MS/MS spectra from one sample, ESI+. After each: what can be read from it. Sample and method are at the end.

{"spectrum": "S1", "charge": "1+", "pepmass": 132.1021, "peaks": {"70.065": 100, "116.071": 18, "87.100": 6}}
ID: Assigned ions: 116.071 C5H10NO2+, 70.065 C4H8N+. Ion C6H14NO2+, likely [M+H]+ of C6H13NO2; structure open. Estimated probability 0.98. RT 592 s. Collision energy 57.
Ranked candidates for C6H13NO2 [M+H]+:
- Leucine, CC(C)CC(N)C(=O)O, p=0.19
- something else, p=0.81

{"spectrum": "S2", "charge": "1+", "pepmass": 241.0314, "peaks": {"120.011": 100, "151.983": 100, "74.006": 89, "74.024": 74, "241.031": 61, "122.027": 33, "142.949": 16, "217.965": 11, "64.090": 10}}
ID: Fragments: 151.983 C3H6NO2S2+, 120.011 C3H6NO2S+, 74.006 C2H4NS+. Neutral formula C6H12N2O4S2 ([M+H]+); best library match Cystine, SMILES NC(CSSCC(N)C(=O)O)C(=O)O. A positional isomer or stereoisomer could give the same spectrum. Class: Organic acids and derivatives > Carboxylic acids and derivatives. RT 591 s. Collision energy 57.

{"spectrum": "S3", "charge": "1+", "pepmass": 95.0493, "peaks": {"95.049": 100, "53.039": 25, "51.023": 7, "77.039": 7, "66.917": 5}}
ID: Fragment formulas: 77.039 C6H5+, 53.039 C4H5+, 51.023 C4H3+. Composition C6H7O+; not identified further. Estimated probability 0.98. RT 591 s. Collision energy 57.
Ranked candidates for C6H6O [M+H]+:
- 7-oxabicyclo[2.2.1]hepta-1,3-diene, c1cc2oc1CC2, p=0.33
- 4-methylpent-4-en-2-ynal, C=C(C)C#CC=O, p=0.10
- 1-ethynoxybut-2-yne, C#COCC#CC, p=0.10
- hex-5-en-3-yn-2-one, C=CC#CC(C)=O, p=0.05
- something else, p=0.42

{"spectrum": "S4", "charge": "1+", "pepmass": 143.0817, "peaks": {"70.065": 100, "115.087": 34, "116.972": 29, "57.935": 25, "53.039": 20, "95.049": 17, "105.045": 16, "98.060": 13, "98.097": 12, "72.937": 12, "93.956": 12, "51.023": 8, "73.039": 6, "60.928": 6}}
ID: Peaks explained: 115.087 C5H11N2O+, 70.065 C4H8N+, 53.039 C4H5+. Composition C6H11N2O2+; not identified further. Estimated probability 1.00. RT 590 s. Collision energy 57.
Ranked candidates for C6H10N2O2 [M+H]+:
- N-(2-oxopiperidin-3-yl)formamide, O=CNC1CCCNC1=O, p=0.31
- Cyclo(-Ala-Ala), CC1NC(=O)C(C)NC1=O, p=0.11
- something else, p=0.58

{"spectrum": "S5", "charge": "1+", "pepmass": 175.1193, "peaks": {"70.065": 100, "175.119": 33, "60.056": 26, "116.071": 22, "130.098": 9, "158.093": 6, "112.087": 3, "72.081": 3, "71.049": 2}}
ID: Neutral losses: H3N (ammonia) to 158.093. Putatively Arginine (C6H14N4O2, [M+H]+): N=C(N)NCCCC(N)C(=O)O. (Organic acids and derivatives / Carboxylic acids and derivatives). RT 592 s. Collision energy 57.

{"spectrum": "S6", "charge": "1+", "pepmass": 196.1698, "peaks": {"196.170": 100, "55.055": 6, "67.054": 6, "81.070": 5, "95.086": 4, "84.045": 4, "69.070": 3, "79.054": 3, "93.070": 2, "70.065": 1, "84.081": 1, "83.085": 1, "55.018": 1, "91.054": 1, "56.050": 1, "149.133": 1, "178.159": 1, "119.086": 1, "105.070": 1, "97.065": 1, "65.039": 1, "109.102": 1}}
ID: Fragment formulas: 95.086 C7H11+, 81.070 C6H9+, 67.054 C5H7+, 55.055 C4H7+. Ion C12H22NO+, likely [M+H]+ of C12H21NO; structure open. Estimated probability 0.75. RT 590 s. Collision energy 57.
Ranked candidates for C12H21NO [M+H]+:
- 5-[(E)-oct-1-enyl]pyrrolidin-2-one, CCCCCCC=CC1CCC(=O)N1, p=0.16
- something else, p=0.84

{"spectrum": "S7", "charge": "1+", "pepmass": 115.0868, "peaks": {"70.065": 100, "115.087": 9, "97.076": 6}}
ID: Peaks explained: 97.076 C5H9N2+, 70.065 C4H8N+. Composition C5H11N2O+; not identified further. Likely class: Carboxylic acids and derivatives. Estimated probability 1.00. RT 590 s. Collision energy 57.
Ranked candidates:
- 3-aminopiperidin-2-one, NC1CCCNC1=O as [M+H]+, p=0.18
- Ornithine, NCCCC(N)C(=O)O as [M+H-H2O]+, p=0.18
- prolinamide, NC(=O)C1CCCN1 as [M+H]+, p=0.07
- something else, p=0.57

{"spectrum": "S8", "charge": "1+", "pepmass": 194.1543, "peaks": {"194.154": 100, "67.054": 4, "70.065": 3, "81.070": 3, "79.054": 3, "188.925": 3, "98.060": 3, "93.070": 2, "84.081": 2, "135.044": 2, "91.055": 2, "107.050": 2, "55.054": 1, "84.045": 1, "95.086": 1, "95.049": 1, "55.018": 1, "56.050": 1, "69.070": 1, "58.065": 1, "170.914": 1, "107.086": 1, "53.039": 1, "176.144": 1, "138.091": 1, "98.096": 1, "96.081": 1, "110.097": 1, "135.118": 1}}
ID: Fragment formulas: 98.060 C5H8NO+, 93.070 C7H9+, 81.070 C6H9+, 79.054 C6H7+, 70.065 C4H8N+, 67.054 C5H7+. Ion C12H20NO+, likely [M+H]+ of C12H19NO; structure open. Estimated probability 0.85. RT 593 s. Collision energy 57.
Ranked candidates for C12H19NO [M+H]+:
- 1-azatricyclo[7.3.1.05,13]tridecan-2-one, O=C1CCC2CCCC3CCCN1C32, p=0.15
- 4-methyl-9-azatricyclo[7.3.0.03,5]dodecan-8-one, CC1C2CCC(=O)N3CCCC3CC12, p=0.06
- C=CCC1CCCC(=O)N2CCCC12, p=0.05
- something else, p=0.74

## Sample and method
Study organism: Eggerthella lenta
Mass spectrometer: Thermo Q Exactive HF hybrid Orbitrap
Run details: time: 44; time point: TP3; arg group: R; material: Bacterial culture supernatant; chromatography: HILIC; ACQUITY UPLC BEH Amide (150 x 2.1mm,1.7um); strain: 2243
Project: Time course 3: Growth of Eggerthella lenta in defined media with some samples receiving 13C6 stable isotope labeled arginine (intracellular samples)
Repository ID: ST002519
